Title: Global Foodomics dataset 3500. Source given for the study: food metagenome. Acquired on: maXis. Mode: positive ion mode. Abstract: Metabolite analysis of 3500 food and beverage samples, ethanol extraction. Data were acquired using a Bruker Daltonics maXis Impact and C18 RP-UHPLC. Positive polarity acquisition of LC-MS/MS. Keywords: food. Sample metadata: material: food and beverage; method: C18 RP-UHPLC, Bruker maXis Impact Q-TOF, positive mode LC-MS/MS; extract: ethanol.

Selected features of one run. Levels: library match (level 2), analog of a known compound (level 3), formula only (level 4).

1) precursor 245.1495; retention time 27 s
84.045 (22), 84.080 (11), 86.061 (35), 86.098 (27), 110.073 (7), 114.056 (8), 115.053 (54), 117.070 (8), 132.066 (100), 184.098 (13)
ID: Ion C11H21N2O4+, likely [M+H]+ of C11H20N2O4; structure open. Class: Carboxylic acids and derivatives. Estimated probability 0.92.
Candidates for C11H20N2O4 [M+H]+, with the chance of each: CC(C)CC(N)C(=O)N1CC(O)CC1C(=O)O: 30% | isoleucyl-hydroxyproline, CCC(C)C(N)C(=O)N1CC(O)CC1C(=O)O: 19% | none of these: 51%
Peak assignments: 84.045: C4H6NO+ | 84.080: C5H10N+ | 86.061: C4H8NO+ | 86.098: C5H12N+ | 114.056: C5H8NO2+ | 117.070: C9H9+ | 132.066: C5H10NO3+ | 184.098: C9H14NO3+ (loss of C2H7NO)

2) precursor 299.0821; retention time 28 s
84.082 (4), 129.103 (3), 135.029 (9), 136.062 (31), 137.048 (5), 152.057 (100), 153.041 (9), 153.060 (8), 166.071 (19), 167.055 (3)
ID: Not annotated.

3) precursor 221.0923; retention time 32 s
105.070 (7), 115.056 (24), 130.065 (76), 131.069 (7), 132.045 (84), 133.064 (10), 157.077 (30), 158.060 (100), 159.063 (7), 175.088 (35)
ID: Ion C11H13N2O3+, likely [M+H]+ of C11H12N2O3; structure open. Class: Indoles and derivatives. Estimated probability 0.96.
Candidates for C11H12N2O3 [M+H]+, with the chance of each: Oxindolylalanine, NC(CC1C(=O)Nc2ccccc21)C(=O)O: 39% | 2-amino-3-(3-hydroxyindol-3-yl)propanoic acid, NC(CC1(O)C=Nc2ccccc21)C(=O)O: 5% | 2-(3-amino-2-oxo-3,4-dihydro-1H-quinolin-4-yl)acetic acid, NC1C(=O)Nc2ccccc2C1CC(=O)O: 4% | NC1CC2(O)C(O)c3ccccc3N2C1=O (in silico): 3% | none of these: 49%
Peak assignments: 105.070: C8H9+ | 130.065: C9H8N+ (loss of C2H5NO3) | 132.045: C8H6NO+ (loss of C3H7NO2) | 157.077: C10H9N2+ (loss of CH2O2 + H2O) | 158.060: C10H8NO+ (loss of CH5NO2)

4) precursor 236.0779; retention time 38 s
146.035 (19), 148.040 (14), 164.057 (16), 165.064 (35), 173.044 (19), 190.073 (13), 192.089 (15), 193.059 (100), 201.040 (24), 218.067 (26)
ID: Ion C9H10N5O3+, likely [M+H]+ of C9H9N5O3; structure open. Class: Pteridines and derivatives. Estimated probability 0.99.
Candidates for C9H9N5O3 [M+H]+, with the chance of each: 2-amino-6-(1-hydroxy-2-oxopropyl)-3H-pteridin-4-one, CC(=O)C(O)c1cnc2nc(N)[nH]c(=O)c2n1: 29% | none of these: 71%
Peak assignments: 146.035: C7H4N3O+ (loss of C2H6N2O2) | 164.057: C6H6N5O+ (loss of C3H4O2) | 165.064: C6H7N5O+• | 190.073: C8H8N5O+ (loss of CH2O2) | 192.089: C8H10N5O+ (loss of CO2) | 193.059: C7H7N5O2+• | 201.040: C9H5N4O2+ (loss of H2O + NH3)

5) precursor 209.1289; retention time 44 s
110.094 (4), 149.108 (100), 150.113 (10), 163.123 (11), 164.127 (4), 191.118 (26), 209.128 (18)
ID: Composition C11H17N2O2+; not identified further. Estimated probability 0.99.
Peak assignments: 149.108: C9H13N2+ (loss of C2H4O2) | 163.123: C10H15N2+ (loss of CH2O2) | 191.118: C11H15N2O+ (loss of H2O) | 209.128: C11H17N2O2+ precursor

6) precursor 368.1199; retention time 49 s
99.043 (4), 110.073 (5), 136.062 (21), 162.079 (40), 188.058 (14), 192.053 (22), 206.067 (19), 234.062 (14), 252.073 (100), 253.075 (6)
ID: Ion C14H18N5O7+, likely [M+H]+ of C14H17N5O7; structure open. Class: Purine nucleosides. Estimated probability 0.99.
Candidates for C14H17N5O7 [M+H]+, with the chance of each: O=C(O)CC(Nc1ncnc2c1ncn2C1CC(O)C(CO)O1)C(=O)O (in silico): 21% | none of these: 79%
Peak assignments: 136.062: C5H6N5+ | 162.079: C9H10N2O+• | 188.058: C8H6N5O+ | 192.053: C9H8N2O3+• | 206.067: C7H12NO6+ | 252.073: C9H10N5O4+

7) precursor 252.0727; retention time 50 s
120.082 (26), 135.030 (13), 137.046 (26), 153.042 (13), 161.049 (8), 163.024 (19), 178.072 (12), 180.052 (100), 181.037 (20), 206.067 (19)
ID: Ion C9H10N5O4+, likely [M+H]+ of C9H9N5O4; structure open. Class: Pteridines and derivatives. Estimated probability 0.95.
Peak assignments: 135.030: C5H3N4O+ | 137.046: C5H5N4O+ | 153.042: C5H5N4O2+ (loss of C4H5NO2) | 178.072: C7H8N5O+ (loss of C2H2O3) | 180.052: C6H6N5O2+ (loss of C3H4O2) | 181.037: C6H5N4O3+ (loss of C3H5NO) | 206.067: C8H8N5O2+ (loss of CH2O2)

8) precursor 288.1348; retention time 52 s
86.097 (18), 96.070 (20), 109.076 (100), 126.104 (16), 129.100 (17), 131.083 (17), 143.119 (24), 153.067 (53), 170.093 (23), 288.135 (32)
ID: Composition C15H18N3O3+; not identified further. Estimated probability 1.00.
Peak assignments: 86.097: C5H12N+ | 109.076: C6H9N2+ | 126.104: C6H12N3+ | 131.083: C5H11N2O2+ | 170.093: C7H12N3O2+ | 288.135: C15H18N3O3+ precursor

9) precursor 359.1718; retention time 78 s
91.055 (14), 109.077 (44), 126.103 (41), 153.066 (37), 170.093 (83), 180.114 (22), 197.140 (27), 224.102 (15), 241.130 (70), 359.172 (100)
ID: Ion C18H23N4O4+, likely [M+H]+ of C18H22N4O4; structure open. Class: Peptidomimetics. Estimated probability 0.96.
Candidates for C18H22N4O4 [M+H]+, with the chance of each: Cn1cncc1CC(NC(=O)CCNC(=O)Cc1ccccc1)C(=O)O (in silico): 22% | none of these: 78%
Peak assignments: 91.055: C7H7+ | 109.077: C6H9N2+ | 126.103: C6H12N3+ | 153.066: C7H9N2O2+ | 170.093: C7H12N3O2+ | 180.114: C9H14N3O+ | 197.140: C9H17N4O+ | 241.130: C10H17N4O3+ | 359.172: C18H23N4O4+ precursor

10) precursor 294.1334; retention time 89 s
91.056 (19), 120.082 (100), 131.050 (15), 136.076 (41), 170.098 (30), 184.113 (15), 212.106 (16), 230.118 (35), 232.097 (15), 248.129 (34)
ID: Ion C15H20NO5+, likely [M+H]+ of C15H19NO5; structure open. Class: Carboxylic acids and derivatives. Estimated probability 0.93.
Candidates for C15H19NO5 [M+H]+, with the chance of each: CC(=O)C(CCC(=O)O)NC(Cc1ccccc1)C(=O)O (in silico): 17% | none of these: 83%
Peak assignments: 120.082: C8H10N+ | 131.050: C9H7O+ | 136.076: C8H10NO+ | 184.113: C13H14N+ | 230.118: C14H16NO2+ (loss of CH2O2 + H2O) | 232.097: C13H14NO3+ (loss of C2H6O2) | 248.129: C14H18NO3+ (loss of CH2O2)

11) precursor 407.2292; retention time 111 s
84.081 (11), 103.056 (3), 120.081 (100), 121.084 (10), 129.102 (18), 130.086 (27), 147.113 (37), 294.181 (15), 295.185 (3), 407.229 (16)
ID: Ion C20H31N4O5+, likely [M+H]+ of C20H30N4O5; structure open. Class: Polypeptides. Estimated probability 0.98.
Candidates for C20H30N4O5 [M+H]+, with the chance of each: CC(=O)NC(C)C(=O)NC(Cc1ccccc1)C(=O)NC(CCCCN)C(=O)O (in silico): 22% | none of these: 78%
Peak assignments: 84.081: C5H10N+ | 120.081: C8H10N+ | 129.102: C6H13N2O+ | 130.086: C6H12NO2+ | 147.113: C6H15N2O2+ | 407.229: C20H31N4O5+ precursor

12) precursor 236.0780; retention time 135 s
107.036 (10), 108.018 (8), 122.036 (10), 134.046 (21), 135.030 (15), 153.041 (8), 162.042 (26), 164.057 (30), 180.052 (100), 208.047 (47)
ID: Ion C9H10N5O3+, likely [M+H]+ of C9H9N5O3; structure open. Class: Pteridines and derivatives. Estimated probability 1.00.
Candidates for C9H9N5O3 [M+H]+, with the chance of each: CCOC(=O)c1cnc2[nH]c(N)nc(=O)c2n1 (in silico): 17% | ethyl 2-amino-4-oxo-3H-pteridine-7-carboxylate, CCOC(=O)c1cnc2c(=O)[nH]c(N)nc2n1 (in silico): 5% | none of these: 78%
Peak assignments: 107.036: C4H3N4+ | 122.036: C5H4N3O+ | 134.046: C5H4N5+ | 135.030: C5H3N4O+ | 153.041: C5H5N4O2+ (loss of C4H5NO) | 162.042: C6H4N5O+ (loss of C3H6O2) | 164.057: C6H6N5O+ (loss of C3H4O2) | 180.052: C6H6N5O2+ (loss of C3H4O) | 208.047: C7H6N5O3+ (loss of C2H4)

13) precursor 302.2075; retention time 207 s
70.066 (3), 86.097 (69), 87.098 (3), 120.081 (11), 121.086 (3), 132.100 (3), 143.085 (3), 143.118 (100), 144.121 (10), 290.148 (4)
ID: Ion C14H28N3O4+, likely [M+H]+ of C14H27N3O4; structure open. Estimated probability 0.96.
Candidates for C14H27N3O4 [M+H]+, with the chance of each: Gly-Ile-Ile, CCC(C)C(NC(=O)C(NC(=O)CN)C(C)CC)C(=O)O: 17% | Gly-Leu-Ile, CCC(C)C(NC(=O)C(CC(C)C)NC(=O)CN)C(=O)O: 5% | Gly-Ile-Leu, CCC(C)C(NC(=O)CN)C(=O)NC(CC(C)C)C(=O)O: 4% | none of these: 74%
Peak assignments: 86.097: C5H12N+ | 120.081: C8H10N+ | 143.118: C7H15N2O+

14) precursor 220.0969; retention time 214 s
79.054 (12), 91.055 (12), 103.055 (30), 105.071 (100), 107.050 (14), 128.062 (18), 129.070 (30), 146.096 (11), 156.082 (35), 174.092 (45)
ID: Composition C12H14NO3+; not identified further. Class: Carboxylic acids and derivatives. Estimated probability 0.99.
Peak assignments: 79.054: C6H7+ | 91.055: C7H7+ | 103.055: C8H7+ | 105.071: C8H9+ | 107.050: C7H7O+ | 128.062: C10H8+• | 129.070: C10H9+ (loss of C2H5NO3) | 146.096: C10H12N+ (loss of C2H2O3) | 174.092: C11H12NO+ (loss of CH2O2)

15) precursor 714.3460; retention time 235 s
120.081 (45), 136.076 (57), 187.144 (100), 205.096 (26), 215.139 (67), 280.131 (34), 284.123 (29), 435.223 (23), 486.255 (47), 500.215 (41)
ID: Ion C34H48N7O10+, likely [M+H]+ of C34H47N7O10; structure open. Estimated probability 0.94.
Peak assignments: 120.081: C8H10N+ | 136.076: C8H10NO+ | 205.096: C9H11N5O+• | 215.139: C10H19N2O3+ | 435.223: C20H35O10+ | 500.215: C24H30N5O7+

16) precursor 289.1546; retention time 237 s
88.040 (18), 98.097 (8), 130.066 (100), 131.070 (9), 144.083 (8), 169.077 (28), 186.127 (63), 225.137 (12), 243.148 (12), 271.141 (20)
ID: Ion C16H21N2O3+, likely [M+H]+ of C16H20N2O3; structure open. Class: Carboxylic acids and derivatives. Estimated probability 0.96.
Peak assignments: 88.040: C3H6NO2+ | 98.097: C6H12N+ | 130.066: C9H8N+ | 169.077: C11H9N2+ | 186.127: C13H16N+ | 225.137: C12H19NO3+•

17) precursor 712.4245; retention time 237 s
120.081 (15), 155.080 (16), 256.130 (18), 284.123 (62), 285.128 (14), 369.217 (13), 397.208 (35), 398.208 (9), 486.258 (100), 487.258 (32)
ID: Ion C33H58N7O10+, likely [M+H]+ of C33H57N7O10; structure open. Class: Carboxylic acids and derivatives. Estimated probability 0.92.
Peak assignments: 120.081: C8H10N+ | 155.080: C5H9N5O+• | 256.130: C11H18N3O4+ | 397.208: C17H33O10+ | 486.258: C21H36N5O8+ | 487.258: C27H37NO7+•

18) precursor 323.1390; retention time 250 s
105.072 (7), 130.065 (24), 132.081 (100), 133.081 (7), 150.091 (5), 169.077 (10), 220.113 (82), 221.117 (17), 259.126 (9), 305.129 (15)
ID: Ion C19H19N2O3+, likely [M+H]+ of C19H18N2O3; structure open. Estimated probability 0.89.
Candidates for C19H18N2O3 [M+H]+, with the chance of each: O=C(CNC(Cc1ccccc1)C(=O)O)c1c[nH]c2ccccc12 (in silico): 19% | none of these: 81%
Peak assignments: 130.065: C9H8N+ | 132.081: C9H10N+ | 150.091: C9H12NO+ | 169.077: C11H9N2+ | 220.113: C16H14N+ | 305.129: C19H17N2O2+ (loss of H2O)

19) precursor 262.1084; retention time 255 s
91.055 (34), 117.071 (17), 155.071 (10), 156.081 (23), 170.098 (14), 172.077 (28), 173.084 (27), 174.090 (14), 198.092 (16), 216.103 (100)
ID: Ion C14H16NO4+, likely [M+H]+ of C14H15NO4; structure open. Estimated probability 0.91.
Peak assignments: 91.055: C7H7+ | 117.071: C9H9+ | 155.071: C8H11O3+ | 156.081: C11H10N+ | 170.098: C12H12N+ (loss of C2H4O4) | 172.077: C11H10NO+ (loss of C3H6O3) | 173.084: C11H11NO+• | 198.092: C13H12NO+ (loss of CH2O2 + H2O) | 216.103: C13H14NO2+ (loss of CH2O2)

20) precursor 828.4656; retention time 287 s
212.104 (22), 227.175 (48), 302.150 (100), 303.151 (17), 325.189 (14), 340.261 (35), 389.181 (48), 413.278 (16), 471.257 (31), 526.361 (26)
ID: Unassigned.

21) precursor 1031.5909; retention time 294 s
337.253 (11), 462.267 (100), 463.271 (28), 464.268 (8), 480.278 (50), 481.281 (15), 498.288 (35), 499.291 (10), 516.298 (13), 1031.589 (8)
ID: Composition C52H91N2O14S2+; not identified further. Class: Steroids and steroid derivatives. Estimated probability 1.00.
Peak assignments: 462.267: C26H40NO4S+ | 1031.589: C52H91N2O14S2+ precursor

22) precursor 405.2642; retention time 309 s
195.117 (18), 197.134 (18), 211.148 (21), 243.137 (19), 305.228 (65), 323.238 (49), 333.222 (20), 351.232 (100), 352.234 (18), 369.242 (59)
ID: C24H36O5, seen as [M+H]+. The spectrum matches 3a-7,12-diketo-cholanic-acid, CC(CCC(=O)O)C1CCC2C3C(=O)CC4CC(O)CCC4(C)C3CC(=O)C12C (MSI level 2). Class: Lipids and lipid-like molecules / Steroids and steroid derivatives.
Peak assignments: 195.117: C15H15+ | 197.134: C15H17+ | 211.148: C16H19+ | 305.228: C23H29+ | 323.238: C23H31O+ (loss of CH6O4) | 333.222: C24H29O+ (loss of H8O4) | 351.232: C24H31O2+ (loss of 3 H2O) | 369.242: C24H33O3+ (loss of 2 H2O)

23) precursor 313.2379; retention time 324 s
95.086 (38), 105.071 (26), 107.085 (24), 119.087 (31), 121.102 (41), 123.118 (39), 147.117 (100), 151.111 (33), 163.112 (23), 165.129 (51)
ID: Composition C18H33O4+; not identified further. Estimated probability 0.99.
Peak assignments: 95.086: C7H11+ | 105.071: C8H9+ | 107.085: C8H11+ | 119.087: C9H11+ | 121.102: C9H13+ | 147.117: C11H15+ | 163.112: C11H15O+

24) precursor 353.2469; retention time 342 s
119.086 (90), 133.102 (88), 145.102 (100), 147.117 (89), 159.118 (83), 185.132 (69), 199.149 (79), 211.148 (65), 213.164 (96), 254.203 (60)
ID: Ion formula probably C24H33O2+. Another ion of the same compound would help confirm this. Estimated probability 0.88.
Peak assignments: 119.086: C9H11+ | 133.102: C10H13+ | 145.102: C11H13+ | 147.117: C11H15+ | 159.118: C12H15+ | 185.132: C14H17+ | 199.149: C15H19+ | 211.148: C16H19+ | 213.164: C16H21+ | 254.203: C19H26+•

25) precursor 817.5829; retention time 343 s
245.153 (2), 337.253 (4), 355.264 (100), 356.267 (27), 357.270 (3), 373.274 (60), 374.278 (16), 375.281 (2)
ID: Composition C48H81O10+; not identified further. Class: Steroids and steroid derivatives. Estimated probability 1.00.
Candidates for C24H40O5 [2M+H]+, with the chance of each: cholic acid, CC(CCC(=O)O)C1CCC2C3C(O)CC4CC(O)CCC4(C)C3CC(O)C12C: 30% | none of these: 70%
Peak assignments: 355.264: C24H35O2+ | 373.274: C24H37O3+

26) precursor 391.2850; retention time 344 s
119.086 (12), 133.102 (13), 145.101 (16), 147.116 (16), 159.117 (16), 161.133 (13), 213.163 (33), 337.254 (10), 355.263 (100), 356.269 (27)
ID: Neutral formula C24H40O5 ([M+H-H2O]+); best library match cholic acid, SMILES CC(CCC(=O)O)C1CCC2C3C(O)CC4CC(O)CCC4(C)C3CC(O)C12C.
Peak assignments: 119.086: C9H11+ | 133.102: C10H13+ | 145.101: C11H13+ | 147.116: C11H15+ | 159.117: C12H15+ | 161.133: C12H17+ | 337.254: C24H33O+ (loss of 3 H2O) | 355.263: C24H35O2+ (loss of 2 H2O)

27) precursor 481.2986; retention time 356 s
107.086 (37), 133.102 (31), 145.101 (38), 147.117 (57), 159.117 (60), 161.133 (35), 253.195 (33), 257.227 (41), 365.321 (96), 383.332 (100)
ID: Ion C27H45O5S+, likely [M+H-2H2O]+ of C27H48O7S; structure open. Class: Steroids and steroid derivatives. Estimated probability 0.93.
Candidates for C27H48O7S [M+H-2H2O]+, with the chance of each: CC(CCCC(C)C1CCC2C3C(O)CC4CC(O)CCC4(C)C3CC(O)C12C)COS(=O)(=O)O (in silico): 10% | none of these: 90%
Peak assignments: 107.086: C8H11+ | 133.102: C10H13+ | 145.101: C11H13+ | 147.117: C11H15+ | 159.117: C12H15+ | 161.133: C12H17+ | 253.195: C19H25+ | 257.227: C19H29+ | 383.332: C27H43O+ (loss of H2O4S)

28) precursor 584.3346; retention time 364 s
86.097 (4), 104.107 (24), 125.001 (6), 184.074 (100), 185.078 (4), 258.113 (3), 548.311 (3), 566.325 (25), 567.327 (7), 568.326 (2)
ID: Ion C30H51NO8P+, likely [M+H]+ of C30H50NO8P; structure open. Estimated probability 0.94.
Peak assignments: 104.107: C5H14NO+ | 125.001: C2H6O4P+ | 184.074: C5H15NO4P+ | 566.325: C30H49NO7P+ (loss of H2O)

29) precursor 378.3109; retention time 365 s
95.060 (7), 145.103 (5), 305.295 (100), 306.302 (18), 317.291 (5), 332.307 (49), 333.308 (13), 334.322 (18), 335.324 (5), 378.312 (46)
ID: Ion C22H40N3O2+, likely [M+H]+ of C22H39N3O2; structure open. Estimated probability 0.96.
Candidates for C22H39N3O2 [M+H]+, with the chance of each: CCCCCCCCCCCCCCCC1NC(C(=O)O)Cc2[nH]cnc21 (in silico): 19% | none of these: 81%
Peak assignments: 95.060: C5H7N2+ | 305.295: C20H37N2+ (loss of C2H3NO2) | 332.307: C21H38N3+ (loss of CH2O2) | 334.322: C21H40N3+ (loss of CO2) | 378.312: C22H40N3O2+ precursor

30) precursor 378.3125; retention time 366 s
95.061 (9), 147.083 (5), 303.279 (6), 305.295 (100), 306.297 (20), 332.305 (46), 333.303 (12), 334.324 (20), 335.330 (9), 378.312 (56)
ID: Not annotated.

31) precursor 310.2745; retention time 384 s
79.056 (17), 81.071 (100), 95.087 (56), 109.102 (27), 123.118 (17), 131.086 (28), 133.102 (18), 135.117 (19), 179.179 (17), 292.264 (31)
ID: Composition C19H36NO2+; not identified further. Estimated probability 1.00.
Peak assignments: 81.071: C6H9+ | 109.102: C8H13+ | 123.118: C9H15+ | 131.086: C10H11+ | 133.102: C10H13+ | 135.117: C10H15+ | 179.179: C13H23+ | 292.264: C19H34NO+ (loss of H2O)

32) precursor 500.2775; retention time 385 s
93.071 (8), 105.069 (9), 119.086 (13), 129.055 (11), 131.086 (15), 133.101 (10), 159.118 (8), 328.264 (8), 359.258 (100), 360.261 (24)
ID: Composition C25H43NO7P+; not identified further. Estimated probability 1.00.
Peak assignments: 93.071: C7H9+ | 105.069: C8H9+ | 119.086: C9H11+ | 129.055: C6H9O3+ | 131.086: C10H11+ | 133.101: C10H13+ | 328.264: C22H34NO+ | 359.258: C23H35O3+

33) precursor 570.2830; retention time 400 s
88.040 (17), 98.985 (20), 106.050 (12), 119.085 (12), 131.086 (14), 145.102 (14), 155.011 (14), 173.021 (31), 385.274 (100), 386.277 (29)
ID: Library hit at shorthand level: LPS 22:6 | C28H44NO9P | [M+H]+.
Peak assignments: 98.985: H4O4P+ | 106.050: C3H8NO3+ | 119.085: C9H11+ | 131.086: C10H11+ | 145.102: C11H13+ | 155.011: C3H8O5P+ | 173.021: C3H10O6P+ | 385.274: C25H37O3+

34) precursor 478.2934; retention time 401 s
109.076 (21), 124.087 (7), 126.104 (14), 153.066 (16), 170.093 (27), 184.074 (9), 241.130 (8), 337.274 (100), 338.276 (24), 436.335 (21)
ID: Composition C23H45NO7P+; not identified further. Class: Glycerophospholipids. Estimated probability 0.99.
Peak assignments: 184.074: C5H15NO4P+ | 337.274: C21H37O3+

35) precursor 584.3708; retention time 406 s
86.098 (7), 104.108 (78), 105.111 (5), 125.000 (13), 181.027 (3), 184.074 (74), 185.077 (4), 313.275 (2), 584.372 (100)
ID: LPC 23:5, C31H54NO7P, [M+H]+; lysophosphatidylcholine by its class-specific fragments.
Peak assignments: 86.098: C5H12N+ | 104.108: C5H14NO+ | 125.000: C2H6O4P+ | 184.074: C5H15NO4P+ | 584.372: C31H55NO7P+ precursor

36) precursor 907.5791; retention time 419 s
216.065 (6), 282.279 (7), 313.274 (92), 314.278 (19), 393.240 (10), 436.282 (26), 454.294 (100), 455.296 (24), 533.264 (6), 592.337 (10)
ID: Composition C42H89N2O14P2+; not identified further. Class: Glycerophospholipids. Estimated probability 1.00.
Peak assignments: 282.279: C18H36NO+ | 313.274: C19H37O3+ | 436.282: C21H43NO6P+ | 454.294: C21H45NO7P+ | 533.264: C22H47O10P2+

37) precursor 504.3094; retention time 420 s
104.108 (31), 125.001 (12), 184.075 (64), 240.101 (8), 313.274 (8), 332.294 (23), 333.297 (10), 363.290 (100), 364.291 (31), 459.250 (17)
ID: Composition C25H47NO7P+; not identified further. Estimated probability 0.99.
Peak assignments: 104.108: C5H14NO+ | 125.001: C2H6O4P+ | 184.075: C5H15NO4P+ | 240.101: C8H19NO5P+ | 313.274: C19H37O3+ | 363.290: C23H39O3+

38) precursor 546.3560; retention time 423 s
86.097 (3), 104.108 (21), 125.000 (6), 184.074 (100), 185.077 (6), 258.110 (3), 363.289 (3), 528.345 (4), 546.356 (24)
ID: Level 3: LPC 20:3 | C28H52NO7P | [M+H]+.
Peak assignments: 104.108: C5H14NO+ | 125.000: C2H6O4P+ | 184.074: C5H15NO4P+ | 546.356: C28H53NO7P+ precursor
